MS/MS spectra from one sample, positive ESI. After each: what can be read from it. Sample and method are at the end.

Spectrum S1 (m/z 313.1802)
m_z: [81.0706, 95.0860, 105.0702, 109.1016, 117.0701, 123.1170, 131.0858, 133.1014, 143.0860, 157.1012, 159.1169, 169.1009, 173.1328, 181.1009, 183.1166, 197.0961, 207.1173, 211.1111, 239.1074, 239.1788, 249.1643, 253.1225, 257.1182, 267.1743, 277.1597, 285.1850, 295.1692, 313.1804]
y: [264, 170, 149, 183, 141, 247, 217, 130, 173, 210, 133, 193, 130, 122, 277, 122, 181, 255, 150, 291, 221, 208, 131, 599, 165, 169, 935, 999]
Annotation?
Ion formula C20H25O3+; adduct and structure open. (p = 1.00). RT 370 s.
Annotated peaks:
- 313.1804 C20H25O3+ precursor
- 295.1692 C20H23O2+ loss of H2O
- 285.1850 C19H25O2+ loss of CO
- 277.1597 C20H21O+ loss of 2 H2O
- 267.1743 C19H23O+ loss of CH2O2
- 257.1182 C16H17O3+ loss of C4H8
- 253.1225 C17H17O2+ loss of C3H8O
- 249.1643 C19H21+ loss of CH2O2 + H2O
- 239.1788 C18H23+ loss of C2H2O3
- 239.1074 C16H15O2+ loss of C4H10O
- 207.1173 C16H15+ loss of C4H10O3
- 197.0961 C14H13O+ loss of C6H12O2
- 183.1166 C14H15+ loss of C6H10O3
- 181.1009 C14H13+ loss of C6H12O3
- 173.1328 C13H17+ loss of C7H8O3
- 169.1009 C13H13+ loss of C7H12O3
- 159.1169 C12H15+ loss of C8H10O3
- 157.1012 C12H13+ loss of C8H12O3
- 143.0860 C11H11+ loss of C9H14O3
- 133.1014 C10H13+ loss of C10H12O3
- 131.0858 C10H11+ loss of C10H14O3
- 123.1170 C9H15+ loss of C11H10O3
- 117.0701 C9H9+ loss of C11H16O3
- 109.1016 C8H13+
- 105.0702 C8H9+
- 95.0860 C7H11+
- 81.0706 C6H9+

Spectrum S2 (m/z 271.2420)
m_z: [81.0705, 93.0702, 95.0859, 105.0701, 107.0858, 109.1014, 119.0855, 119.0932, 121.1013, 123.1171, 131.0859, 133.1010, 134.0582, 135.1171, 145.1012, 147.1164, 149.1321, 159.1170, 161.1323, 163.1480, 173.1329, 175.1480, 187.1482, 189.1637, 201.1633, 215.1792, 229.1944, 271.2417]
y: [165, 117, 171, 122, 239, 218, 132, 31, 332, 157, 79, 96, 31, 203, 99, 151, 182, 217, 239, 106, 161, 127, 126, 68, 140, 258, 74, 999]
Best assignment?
Ion formula C20H31+; adduct and structure open. (p = 1.00). RT 480 s.
Annotated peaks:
- 271.2417 C20H31+ precursor
- 215.1792 C16H23+ loss of C4H8
- 201.1633 C15H21+ loss of C5H10
- 189.1637 C14H21+ loss of C6H10
- 187.1482 C14H19+ loss of C6H12
- 175.1480 C13H19+ loss of C7H12
- 173.1329 C13H17+ loss of C7H14
- 163.1480 C12H19+ loss of C8H12
- 161.1323 C12H17+ loss of C8H14
- 159.1170 C12H15+ loss of C8H16
- 149.1321 C11H17+ loss of C9H14
- 147.1164 C11H15+ loss of C9H16
- 145.1012 C11H13+ loss of C9H18
- 135.1171 C10H15+ loss of C10H16
- 133.1010 C10H13+ loss of C10H18
- 131.0859 C10H11+ loss of C10H20
- 123.1171 C9H15+ loss of C11H16
- 121.1013 C9H13+ loss of C11H18
- 119.0855 C9H11+ loss of C11H20
- 109.1014 C8H13+ loss of C12H18
- 107.0858 C8H11+ loss of C12H20
- 105.0701 C8H9+ loss of C12H22
- 95.0859 C7H11+ loss of C13H20
- 93.0702 C7H9+ loss of C13H22
- 81.0705 C6H9+ loss of C14H22

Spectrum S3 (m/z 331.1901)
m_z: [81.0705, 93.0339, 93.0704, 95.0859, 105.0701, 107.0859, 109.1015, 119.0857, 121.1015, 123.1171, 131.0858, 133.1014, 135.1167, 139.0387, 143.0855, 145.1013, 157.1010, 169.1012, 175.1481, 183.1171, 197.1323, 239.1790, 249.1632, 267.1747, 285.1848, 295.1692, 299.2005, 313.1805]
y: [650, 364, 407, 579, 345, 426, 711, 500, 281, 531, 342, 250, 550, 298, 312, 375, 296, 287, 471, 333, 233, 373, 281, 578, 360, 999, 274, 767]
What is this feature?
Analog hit: Gitoxigenin | CC12CCC(O)CC1CCC1C2CCC2(C)C(C3=CC(=O)OC3)C(O)CC12O | [M+H-H2O]+ | delta -42.0470 | -C3H6. Ion formula C20H27O4+. The formula is firmer than the structure. RT 369 s.
Annotated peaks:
- 313.1805 C20H25O3+ loss of H2O
- 295.1692 C20H23O2+ loss of 2 H2O
- 267.1747 C19H23O+ loss of CH2O2 + H2O
- 249.1632 C19H21+ loss of CH6O4
- 197.1323 C15H17+ loss of C5H10O4
- 183.1171 C14H15+ loss of C6H12O4
- 169.1012 C13H13+ loss of C7H14O4
- 157.1010 C12H13+ loss of C8H14O4
- 145.1013 C11H13+ loss of C9H14O4
- 143.0855 C11H11+ loss of C9H16O4
- 135.1167 C10H15+ loss of C10H12O4
- 133.1014 C10H13+ loss of C10H14O4
- 131.0858 C10H11+
- 121.1015 C9H13+
- 119.0857 C9H11+
- 109.1015 C8H13+
- 107.0859 C8H11+
- 105.0701 C8H9+
- 95.0859 C7H11+
- 93.0704 C7H9+
- 81.0705 C6H9+

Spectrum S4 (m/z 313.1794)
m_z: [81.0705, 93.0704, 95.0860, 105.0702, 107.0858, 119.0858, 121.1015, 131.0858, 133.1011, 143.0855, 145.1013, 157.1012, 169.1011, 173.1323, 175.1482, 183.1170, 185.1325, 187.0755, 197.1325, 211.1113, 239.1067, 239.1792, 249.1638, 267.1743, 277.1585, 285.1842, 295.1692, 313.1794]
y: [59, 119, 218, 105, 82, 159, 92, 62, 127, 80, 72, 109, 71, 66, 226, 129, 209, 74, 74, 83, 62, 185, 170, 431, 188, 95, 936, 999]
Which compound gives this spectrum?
Ion formula C20H25O3+; adduct and structure open. (p = 1.00). RT 343 s.
Annotated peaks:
- 313.1794 C20H25O3+ precursor
- 295.1692 C20H23O2+ loss of H2O
- 285.1842 C19H25O2+ loss of CO
- 277.1585 C20H21O+ loss of 2 H2O
- 267.1743 C19H23O+ loss of CH2O2
- 249.1638 C19H21+ loss of CH2O2 + H2O
- 239.1792 C18H23+ loss of C2H2O3
- 239.1067 C16H15O2+ loss of C4H10O
- 211.1113 C15H15O+ loss of C5H10O2
- 197.1325 C15H17+ loss of C5H8O3
- 187.0755 C12H11O2+ loss of C8H14O
- 185.1325 C14H17+ loss of C6H8O3
- 183.1170 C14H15+ loss of C6H10O3
- 175.1482 C13H19+ loss of C7H6O3
- 173.1323 C13H17+ loss of C7H8O3
- 169.1011 C13H13+ loss of C7H12O3
- 157.1012 C12H13+ loss of C8H12O3
- 145.1013 C11H13+ loss of C9H12O3
- 143.0855 C11H11+ loss of C9H14O3
- 133.1011 C10H13+ loss of C10H12O3
- 131.0858 C10H11+ loss of C10H14O3
- 121.1015 C9H13+ loss of C11H12O3
- 119.0858 C9H11+ loss of C11H14O3
- 107.0858 C8H11+
- 105.0702 C8H9+
- 95.0860 C7H11+
- 93.0704 C7H9+
- 81.0705 C6H9+

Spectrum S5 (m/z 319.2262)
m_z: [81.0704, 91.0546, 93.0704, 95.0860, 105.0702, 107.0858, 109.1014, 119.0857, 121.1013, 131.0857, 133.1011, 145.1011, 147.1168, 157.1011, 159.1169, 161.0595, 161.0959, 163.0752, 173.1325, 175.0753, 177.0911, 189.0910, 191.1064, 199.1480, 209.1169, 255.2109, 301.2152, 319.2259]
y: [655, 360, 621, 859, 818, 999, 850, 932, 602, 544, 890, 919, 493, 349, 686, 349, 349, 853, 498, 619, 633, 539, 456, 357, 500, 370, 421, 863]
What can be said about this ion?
Level 3: related to the [M+H-H2O]+ ion of Agatholal, C=C1CCC2C(C)(C=O)CCCC2(C)C1CCC(C)=CCO, with +O2 (+31.9898 Da). That gives C20H31O3+. Treat the relationship as a lead only. RT 373 s.
Annotated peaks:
- 319.2259 C20H31O3+ precursor
- 199.1480 C15H19+ loss of C5H12O3
- 191.1064 C12H15O2+ loss of C8H16O
- 189.0910 C12H13O2+ loss of C8H18O
- 177.0911 C11H13O2+ loss of C9H18O
- 175.0753 C11H11O2+ loss of C9H20O
- 173.1325 C13H17+ loss of C7H14O3
- 163.0752 C10H11O2+ loss of C10H20O
- 161.0595 C10H9O2+ loss of C10H22O
- 159.1169 C12H15+ loss of C8H16O3
- 157.1011 C12H13+ loss of C8H18O3
- 147.1168 C11H15+ loss of C9H16O3
- 145.1011 C11H13+ loss of C9H18O3
- 133.1011 C10H13+ loss of C10H18O3
- 131.0857 C10H11+ loss of C10H20O3
- 121.1013 C9H13+ loss of C11H18O3
- 119.0857 C9H11+
- 109.1014 C8H13+
- 107.0858 C8H11+
- 105.0702 C8H9+
- 95.0860 C7H11+
- 93.0704 C7H9+
- 91.0546 C7H7+
- 81.0704 C6H9+

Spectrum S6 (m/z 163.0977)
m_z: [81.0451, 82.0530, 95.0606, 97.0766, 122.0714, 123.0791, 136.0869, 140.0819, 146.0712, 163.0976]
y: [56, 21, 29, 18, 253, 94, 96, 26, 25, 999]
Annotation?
Ion formula C8H11N4+; adduct and structure open. (p = 1.00). RT 674 s.
Annotated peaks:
- 163.0976 C8H11N4+ precursor
- 146.0712 C8H8N3+ loss of NH3
- 136.0869 C7H10N3+ loss of HCN
- 123.0791 C6H9N3+•
- 122.0714 C6H8N3+ loss of C2H3N
- 97.0766 C5H9N2+ loss of C3H2N2
- 95.0606 C5H7N2+ loss of C3H4N2
- 81.0451 C4H5N2+ loss of C4H6N2

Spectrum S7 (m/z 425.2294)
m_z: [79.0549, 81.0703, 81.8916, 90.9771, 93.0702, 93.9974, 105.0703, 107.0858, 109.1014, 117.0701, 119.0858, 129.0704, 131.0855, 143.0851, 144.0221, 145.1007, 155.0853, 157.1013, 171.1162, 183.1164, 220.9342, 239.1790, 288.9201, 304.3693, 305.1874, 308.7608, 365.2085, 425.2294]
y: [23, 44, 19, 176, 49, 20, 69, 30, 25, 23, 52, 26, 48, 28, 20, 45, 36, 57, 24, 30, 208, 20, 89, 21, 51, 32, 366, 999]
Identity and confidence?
Ion C24H34NaO5+, likely [M+Na]+ of C24H34O5; structure open. (p = 0.96). RT 409 s.
Annotated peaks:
- 425.2294 C24H34NaO5+ precursor
- 365.2085 C22H30NaO3+ loss of C2H4O2
- 305.1874 C20H26NaO+ loss of C4H8O4
- 239.1790 C18H23+ loss of C6H11NaO5
- 183.1164 C14H15+
- 157.1013 C12H13+
- 155.0853 C12H11+
- 145.1007 C11H13+
- 143.0851 C11H11+
- 131.0855 C10H11+
- 129.0704 C10H9+
- 119.0858 C9H11+
- 117.0701 C9H9+
- 109.1014 C8H13+
- 107.0858 C8H11+
- 105.0703 C8H9+
- 93.0702 C7H9+
- 81.0703 C6H9+
- 79.0549 C6H7+
Structure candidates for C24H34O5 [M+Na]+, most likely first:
- C=C1CC(OC(C)=O)C(C(C)CCC=C(C)C)C2C(C=O)=CCC1C2OC(C)=O: 0.18
- CC(=O)OC1CCC2(CC=O)C(=CCC3C2CCC2(C)C(OC(C)=O)CCC32)C1: 0.04
- none of these: 0.78

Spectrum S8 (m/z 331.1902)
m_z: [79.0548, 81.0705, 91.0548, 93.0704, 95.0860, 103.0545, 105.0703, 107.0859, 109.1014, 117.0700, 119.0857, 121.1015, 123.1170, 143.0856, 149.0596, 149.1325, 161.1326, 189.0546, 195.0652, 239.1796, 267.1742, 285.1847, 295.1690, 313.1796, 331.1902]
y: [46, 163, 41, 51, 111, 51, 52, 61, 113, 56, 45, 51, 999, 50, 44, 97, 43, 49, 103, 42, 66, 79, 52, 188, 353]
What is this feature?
Ion formula C20H27O4+; adduct and structure open. (p = 0.99). RT 352 s.
Annotated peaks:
- 331.1902 C20H27O4+ precursor
- 313.1796 C20H25O3+ loss of H2O
- 295.1690 C20H23O2+ loss of 2 H2O
- 285.1847 C19H25O2+ loss of CH2O2
- 267.1742 C19H23O+ loss of CH2O2 + H2O
- 239.1796 C18H23+ loss of C2H4O4
- 195.0652 C10H11O4+ loss of C10H16
- 189.0546 C11H9O3+ loss of C9H18O
- 161.1326 C12H17+ loss of C8H10O4
- 149.1325 C11H17+ loss of C9H10O4
- 149.0596 C9H9O2+ loss of C11H18O2
- 143.0856 C11H11+ loss of C9H16O4
- 123.1170 C9H15+
- 121.1015 C9H13+
- 119.0857 C9H11+
- 117.0700 C9H9+
- 109.1014 C8H13+
- 107.0859 C8H11+
- 105.0703 C8H9+
- 103.0545 C8H7+
- 95.0860 C7H11+
- 93.0704 C7H9+
- 91.0548 C7H7+
- 81.0705 C6H9+
- 79.0548 C6H7+

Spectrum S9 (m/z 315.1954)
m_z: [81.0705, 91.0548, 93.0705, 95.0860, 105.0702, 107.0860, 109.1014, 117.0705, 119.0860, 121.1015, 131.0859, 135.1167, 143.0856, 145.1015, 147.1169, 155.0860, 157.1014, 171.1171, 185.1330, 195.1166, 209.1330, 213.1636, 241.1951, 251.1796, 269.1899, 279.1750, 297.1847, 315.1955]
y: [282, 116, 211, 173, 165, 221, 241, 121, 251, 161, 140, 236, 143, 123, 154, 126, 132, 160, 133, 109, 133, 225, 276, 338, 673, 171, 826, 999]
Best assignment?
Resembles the [M+H-H2O]+ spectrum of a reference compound (CC1CCC2(C)C(CO)=CCCC2C1(C)CCC(=CC(=O)O)CO, m/z 319.2268); the precursor differs by -H4. That gives C20H27O3+. The formula is firmer than the structure. RT 351 s.
Annotated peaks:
- 315.1955 C20H27O3+ precursor
- 297.1847 C20H25O2+ loss of H2O
- 279.1750 C20H23O+ loss of 2 H2O
- 269.1899 C19H25O+ loss of CH2O2
- 251.1796 C19H23+ loss of CH2O2 + H2O
- 195.1166 C15H15+ loss of C5H12O3
- 185.1330 C14H17+ loss of C6H10O3
- 171.1171 C13H15+ loss of C7H12O3
- 157.1014 C12H13+ loss of C8H14O3
- 155.0860 C12H11+ loss of C8H16O3
- 147.1169 C11H15+ loss of C9H12O3
- 145.1015 C11H13+ loss of C9H14O3
- 143.0856 C11H11+ loss of C9H16O3
- 135.1167 C10H15+ loss of C10H12O3
- 131.0859 C10H11+ loss of C10H16O3
- 121.1015 C9H13+ loss of C11H14O3
- 119.0860 C9H11+ loss of C11H16O3
- 117.0705 C9H9+ loss of C11H18O3
- 109.1014 C8H13+
- 107.0860 C8H11+
- 105.0702 C8H9+
- 95.0860 C7H11+
- 93.0705 C7H9+
- 91.0548 C7H7+
- 81.0705 C6H9+

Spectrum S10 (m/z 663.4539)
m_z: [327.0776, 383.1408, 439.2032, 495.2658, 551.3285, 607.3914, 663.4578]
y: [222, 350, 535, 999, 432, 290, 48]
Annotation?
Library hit: Tris(2,4-di-tert-butylphenyl)phosphate; C42H63O4P; [M+H]+; CC(C)(C)c1ccc(OP(=O)(Oc2ccc(C(C)(C)C)cc2C(C)(C)C)Oc2ccc(C(C)(C)C)cc2C(C)(C)C)c(C(C)(C)C)c1. Regioisomers cannot be ruled out by MS2. Class: Organic acids and derivatives > Organic phosphoric acids and derivatives. RT 657 s.
Annotated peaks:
- 663.4578 C42H64O4P+ precursor
- 607.3914 C38H56O4P+ loss of C4H8
- 551.3285 C34H48O4P+ loss of C8H16
- 495.2658 C30H40O4P+ loss of C12H24
- 439.2032 C26H32O4P+
- 383.1408 C22H24O4P+

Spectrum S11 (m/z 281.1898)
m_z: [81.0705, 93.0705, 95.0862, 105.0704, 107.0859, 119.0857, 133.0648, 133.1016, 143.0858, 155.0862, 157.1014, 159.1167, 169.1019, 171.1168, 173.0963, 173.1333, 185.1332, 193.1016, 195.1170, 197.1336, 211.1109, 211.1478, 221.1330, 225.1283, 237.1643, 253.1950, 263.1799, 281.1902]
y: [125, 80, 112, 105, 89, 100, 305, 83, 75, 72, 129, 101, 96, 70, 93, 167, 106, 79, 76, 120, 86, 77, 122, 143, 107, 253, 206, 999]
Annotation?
Ion formula C20H25O+; adduct and structure open. (p = 1.00). RT 354 s.
Annotated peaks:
- 281.1902 C20H25O+ precursor
- 263.1799 C20H23+ loss of H2O
- 253.1950 C19H25+ loss of CO
- 237.1643 C18H21+ loss of C2H4O
- 225.1283 C16H17O+ loss of C4H8
- 221.1330 C17H17+ loss of C3H8O
- 211.1478 C16H19+ loss of C4H6O
- 197.1336 C15H17+ loss of C5H8O
- 195.1170 C15H15+ loss of C5H10O
- 193.1016 C15H13+ loss of C5H12O
- 185.1332 C14H17+ loss of C6H8O
- 173.1333 C13H17+ loss of C7H8O
- 173.0963 C12H13O+ loss of C8H12
- 171.1168 C13H15+ loss of C7H10O
- 169.1019 C13H13+ loss of C7H12O
- 159.1167 C12H15+ loss of C8H10O
- 157.1014 C12H13+ loss of C8H12O
- 155.0862 C12H11+ loss of C8H14O
- 143.0858 C11H11+ loss of C9H14O
- 133.1016 C10H13+ loss of C10H12O
- 133.0648 C9H9O+ loss of C11H16
- 119.0857 C9H11+ loss of C11H14O
- 107.0859 C8H11+ loss of C12H14O
- 105.0704 C8H9+ loss of C12H16O
- 95.0862 C7H11+ loss of C13H14O
- 93.0705 C7H9+ loss of C13H16O
- 81.0705 C6H9+

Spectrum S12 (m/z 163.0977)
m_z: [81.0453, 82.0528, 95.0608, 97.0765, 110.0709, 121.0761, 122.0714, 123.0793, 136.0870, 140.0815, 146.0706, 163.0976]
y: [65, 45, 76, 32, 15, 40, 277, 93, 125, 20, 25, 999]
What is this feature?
Ion formula C8H11N4+; adduct and structure open. (p = 1.00). RT 668 s.
Annotated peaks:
- 163.0976 C8H11N4+ precursor
- 136.0870 C7H10N3+ loss of HCN
- 123.0793 C6H9N3+•
- 122.0714 C6H8N3+ loss of C2H3N
- 121.0761 C7H9N2+ loss of CH2N2
- 110.0709 C5H8N3+ loss of C3H3N
- 97.0765 C5H9N2+ loss of C3H2N2
- 95.0608 C5H7N2+ loss of C3H4N2
- 81.0453 C4H5N2+ loss of C4H6N2

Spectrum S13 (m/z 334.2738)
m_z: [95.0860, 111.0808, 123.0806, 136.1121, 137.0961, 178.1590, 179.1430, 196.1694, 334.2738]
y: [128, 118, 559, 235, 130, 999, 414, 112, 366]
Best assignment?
Ion formula C21H36NO2+; adduct and structure open. (p = 0.99). RT 377 s.
Annotated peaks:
- 334.2738 C21H36NO2+ precursor
- 196.1694 C12H22NO+ loss of C9H14O
- 179.1430 C12H19O+ loss of C9H17NO
- 178.1590 C12H20N+ loss of C9H16O2
- 137.0961 C9H13O+ loss of C12H23NO
- 136.1121 C9H14N+ loss of C12H22O2
- 123.0806 C8H11O+
- 111.0808 C7H11O+
- 95.0860 C7H11+

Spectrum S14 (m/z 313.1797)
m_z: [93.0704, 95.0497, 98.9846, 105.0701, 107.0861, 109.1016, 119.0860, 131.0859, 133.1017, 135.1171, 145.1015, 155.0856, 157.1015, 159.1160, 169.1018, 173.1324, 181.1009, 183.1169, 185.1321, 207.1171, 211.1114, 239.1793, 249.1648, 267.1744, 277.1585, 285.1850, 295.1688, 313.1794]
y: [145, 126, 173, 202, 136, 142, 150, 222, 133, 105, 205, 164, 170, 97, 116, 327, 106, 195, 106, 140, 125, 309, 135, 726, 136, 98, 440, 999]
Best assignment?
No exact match. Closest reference: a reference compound, CC1(C(=O)O)CCCC2(C)C1CCC13CC(CCC21)C1(CO)OC31 ([M+H-H2O]+ 317.2111), shifted by -4.0313 (-H4). That gives C20H25O3+. The scaffold is a hypothesis. RT 364 s.
Annotated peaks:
- 313.1794 C20H25O3+ precursor
- 295.1688 C20H23O2+ loss of H2O
- 277.1585 C20H21O+ loss of 2 H2O
- 267.1744 C19H23O+ loss of CH2O2
- 249.1648 C19H21+ loss of CH2O2 + H2O
- 239.1793 C18H23+ loss of C2H2O3
- 207.1171 C16H15+ loss of C4H10O3
- 185.1321 C14H17+ loss of C6H8O3
- 183.1169 C14H15+ loss of C6H10O3
- 181.1009 C14H13+ loss of C6H12O3
- 173.1324 C13H17+ loss of C7H8O3
- 169.1018 C13H13+ loss of C7H12O3
- 157.1015 C12H13+ loss of C8H12O3
- 155.0856 C12H11+ loss of C8H14O3
- 145.1015 C11H13+ loss of C9H12O3
- 135.1171 C10H15+ loss of C10H10O3
- 133.1017 C10H13+ loss of C10H12O3
- 131.0859 C10H11+ loss of C10H14O3
- 119.0860 C9H11+ loss of C11H14O3
- 109.1016 C8H13+
- 107.0861 C8H11+
- 105.0701 C8H9+
- 93.0704 C7H9+

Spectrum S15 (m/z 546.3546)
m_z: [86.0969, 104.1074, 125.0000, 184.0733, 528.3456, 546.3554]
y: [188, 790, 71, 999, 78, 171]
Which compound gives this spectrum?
Fragments are those of a lysophosphatidylcholine. Mass fits LPC 20:3, C28H52NO7P, as [M+H]+. The chain is known only by its carbons and double bonds. RT 347 s.
Annotated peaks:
- 546.3554 C28H53NO7P+ precursor
- 528.3456 C28H51NO6P+ loss of H2O
- 184.0733 C5H15NO4P+
- 125.0000 C2H6O4P+
- 104.1074 C5H14NO+
- 86.0969 C5H12N+

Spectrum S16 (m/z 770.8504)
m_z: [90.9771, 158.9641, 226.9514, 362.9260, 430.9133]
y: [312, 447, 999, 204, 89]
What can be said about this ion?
No annotation. RT 594 s.

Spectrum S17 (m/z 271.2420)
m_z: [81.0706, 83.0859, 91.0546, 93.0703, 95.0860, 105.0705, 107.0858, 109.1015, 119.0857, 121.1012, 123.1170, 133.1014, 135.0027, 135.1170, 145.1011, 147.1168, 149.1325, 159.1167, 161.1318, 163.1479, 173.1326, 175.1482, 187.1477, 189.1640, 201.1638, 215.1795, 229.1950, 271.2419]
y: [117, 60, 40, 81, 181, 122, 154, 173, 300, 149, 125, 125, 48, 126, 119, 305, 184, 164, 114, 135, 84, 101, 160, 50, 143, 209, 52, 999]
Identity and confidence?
Ion formula C20H31+; adduct and structure open. (p = 1.00). RT 540 s.
Annotated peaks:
- 271.2419 C20H31+ precursor
- 229.1950 C17H25+ loss of C3H6
- 215.1795 C16H23+ loss of C4H8
- 201.1638 C15H21+ loss of C5H10
- 189.1640 C14H21+ loss of C6H10
- 187.1477 C14H19+ loss of C6H12
- 175.1482 C13H19+ loss of C7H12
- 173.1326 C13H17+ loss of C7H14
- 163.1479 C12H19+ loss of C8H12
- 159.1167 C12H15+ loss of C8H16
- 149.1325 C11H17+ loss of C9H14
- 147.1168 C11H15+ loss of C9H16
- 145.1011 C11H13+ loss of C9H18
- 135.1170 C10H15+ loss of C10H16
- 133.1014 C10H13+ loss of C10H18
- 123.1170 C9H15+ loss of C11H16
- 121.1012 C9H13+ loss of C11H18
- 119.0857 C9H11+ loss of C11H20
- 109.1015 C8H13+ loss of C12H18
- 107.0858 C8H11+ loss of C12H20
- 105.0705 C8H9+ loss of C12H22
- 95.0860 C7H11+ loss of C13H20
- 93.0703 C7H9+ loss of C13H22
- 91.0546 C7H7+ loss of C13H24
- 83.0859 C6H11+ loss of C14H20
- 81.0706 C6H9+ loss of C14H22

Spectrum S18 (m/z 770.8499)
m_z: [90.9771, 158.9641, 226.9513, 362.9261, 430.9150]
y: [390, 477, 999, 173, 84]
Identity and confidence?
Unknown. RT 654 s.

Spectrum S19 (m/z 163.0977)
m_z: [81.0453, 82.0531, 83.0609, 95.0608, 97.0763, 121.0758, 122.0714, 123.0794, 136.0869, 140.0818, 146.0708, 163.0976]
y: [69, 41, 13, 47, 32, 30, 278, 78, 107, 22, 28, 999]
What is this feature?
Ion formula C8H11N4+; adduct and structure open. (p = 1.00). RT 655 s.
Annotated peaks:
- 163.0976 C8H11N4+ precursor
- 146.0708 C8H8N3+ loss of NH3
- 136.0869 C7H10N3+ loss of HCN
- 123.0794 C6H9N3+•
- 122.0714 C6H8N3+ loss of C2H3N
- 121.0758 C7H9N2+ loss of CH2N2
- 97.0763 C5H9N2+ loss of C3H2N2
- 95.0608 C5H7N2+ loss of C3H4N2
- 83.0609 C4H7N2+ loss of C4H4N2
- 81.0453 C4H5N2+ loss of C4H6N2

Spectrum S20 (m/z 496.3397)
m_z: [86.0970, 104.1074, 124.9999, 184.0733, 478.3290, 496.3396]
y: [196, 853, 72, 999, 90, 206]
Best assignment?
Level 3: LPC 16:0 | C24H50NO7P | [M+H]+. RT 351 s.
Annotated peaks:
- 496.3396 C24H51NO7P+ precursor
- 478.3290 C24H49NO6P+ loss of H2O
- 184.0733 C5H15NO4P+
- 124.9999 C2H6O4P+
- 104.1074 C5H14NO+
- 86.0970 C5H12N+

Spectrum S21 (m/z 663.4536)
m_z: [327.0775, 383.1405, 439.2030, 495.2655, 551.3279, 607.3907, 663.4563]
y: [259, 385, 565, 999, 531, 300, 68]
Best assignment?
Tris(2,4-di-tert-butylphenyl)phosphate, C42H63O4P, [M+H]+, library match (level 2). SMILES CC(C)(C)c1ccc(OP(=O)(Oc2ccc(C(C)(C)C)cc2C(C)(C)C)Oc2ccc(C(C)(C)C)cc2C(C)(C)C)c(C(C)(C)C)c1. Compound class: Organic acids and derivatives > Organic phosphoric acids and derivatives. RT 662 s.
Annotated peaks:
- 663.4563 C42H64O4P+ precursor
- 607.3907 C38H56O4P+ loss of C4H8
- 551.3279 C34H48O4P+ loss of C8H16
- 495.2655 C30H40O4P+ loss of C12H24
- 439.2030 C26H32O4P+
- 383.1405 C22H24O4P+

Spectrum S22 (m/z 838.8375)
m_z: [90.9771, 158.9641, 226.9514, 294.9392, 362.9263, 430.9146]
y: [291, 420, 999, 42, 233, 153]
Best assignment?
Unknown. RT 640 s.

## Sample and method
Species: Stachytarpheta cayennensis
MS platform: Q Exactive
Sample metadata: method: C18 reverse phase, positive mode, Q Exactive; extract: methanol-water (4:1); material: plant; latitude and longitude as deposited: 21.64 N, 158.07 W
Project: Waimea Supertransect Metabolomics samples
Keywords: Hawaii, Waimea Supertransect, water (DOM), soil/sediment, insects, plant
